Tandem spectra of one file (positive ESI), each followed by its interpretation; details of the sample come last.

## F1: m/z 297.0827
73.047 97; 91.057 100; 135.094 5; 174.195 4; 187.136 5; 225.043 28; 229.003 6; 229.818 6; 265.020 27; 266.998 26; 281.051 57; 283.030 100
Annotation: Unknown. tR 379 s. Energy setting: 35.

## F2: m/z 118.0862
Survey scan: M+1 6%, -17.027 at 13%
57.935 3; 58.065 100 "C3H8N+ loss of C2H4O2"; 59.073 56; 81.945 4; 99.955 2; 118.086 10 "C5H12NO2+ precursor"
Annotation: Ion formula C5H12NO2+; adduct and structure open. Likely class: Carboxylic acids and derivatives. Estimated probability 1.00. tR 396 s. Energy setting: 45.

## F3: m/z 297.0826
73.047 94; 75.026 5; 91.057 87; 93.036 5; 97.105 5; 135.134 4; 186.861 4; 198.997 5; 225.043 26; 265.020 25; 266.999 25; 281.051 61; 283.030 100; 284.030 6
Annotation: No confident match or formula. tR 324 s. Energy setting: 35.

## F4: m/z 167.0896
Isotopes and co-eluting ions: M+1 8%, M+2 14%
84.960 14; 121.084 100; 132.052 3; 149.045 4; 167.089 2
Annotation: No annotation. tR 339 s. Energy setting: 20.

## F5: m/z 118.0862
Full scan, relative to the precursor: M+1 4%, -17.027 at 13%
57.935 3; 58.065 100 "C3H8N+ loss of C2H4O2"; 59.073 53; 81.945 4; 99.955 2; 118.086 9 "C5H12NO2+ precursor"
Annotation: Ion formula C5H12NO2+; adduct and structure open. Likely class: Carboxylic acids and derivatives. Estimated probability 1.00. tR 380 s. Energy setting: 45.

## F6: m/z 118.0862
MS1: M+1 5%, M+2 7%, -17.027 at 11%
57.935 3; 58.065 100 "C3H8N+ loss of C2H4O2"; 59.073 59; 81.945 4; 118.086 10 "C5H12NO2+ precursor"
Annotation: Ion formula C5H12NO2+; adduct and structure open. Likely class: Carboxylic acids and derivatives. Estimated probability 1.00. tR 330 s. Energy setting: 45.

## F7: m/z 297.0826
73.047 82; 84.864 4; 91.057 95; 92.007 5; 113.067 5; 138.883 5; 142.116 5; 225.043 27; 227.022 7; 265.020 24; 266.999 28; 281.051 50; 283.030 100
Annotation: Unassigned. tR 401 s. Energy setting: 35.

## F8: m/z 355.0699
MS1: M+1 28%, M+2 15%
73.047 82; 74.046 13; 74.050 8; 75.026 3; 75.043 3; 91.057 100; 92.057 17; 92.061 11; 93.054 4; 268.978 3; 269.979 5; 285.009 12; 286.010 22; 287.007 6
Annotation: No annotation. tR 395 s. Energy setting: 35.

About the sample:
Sample origin: Homo sapiens
Acquired on: Thermo Orbitrap Fusion Lumos Tribrid
Treatment: rapamycin (mTOR inhibitor)
Material: CAR-T cells
Health: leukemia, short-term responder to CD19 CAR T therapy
Method: reversed-phase positive mode
Study: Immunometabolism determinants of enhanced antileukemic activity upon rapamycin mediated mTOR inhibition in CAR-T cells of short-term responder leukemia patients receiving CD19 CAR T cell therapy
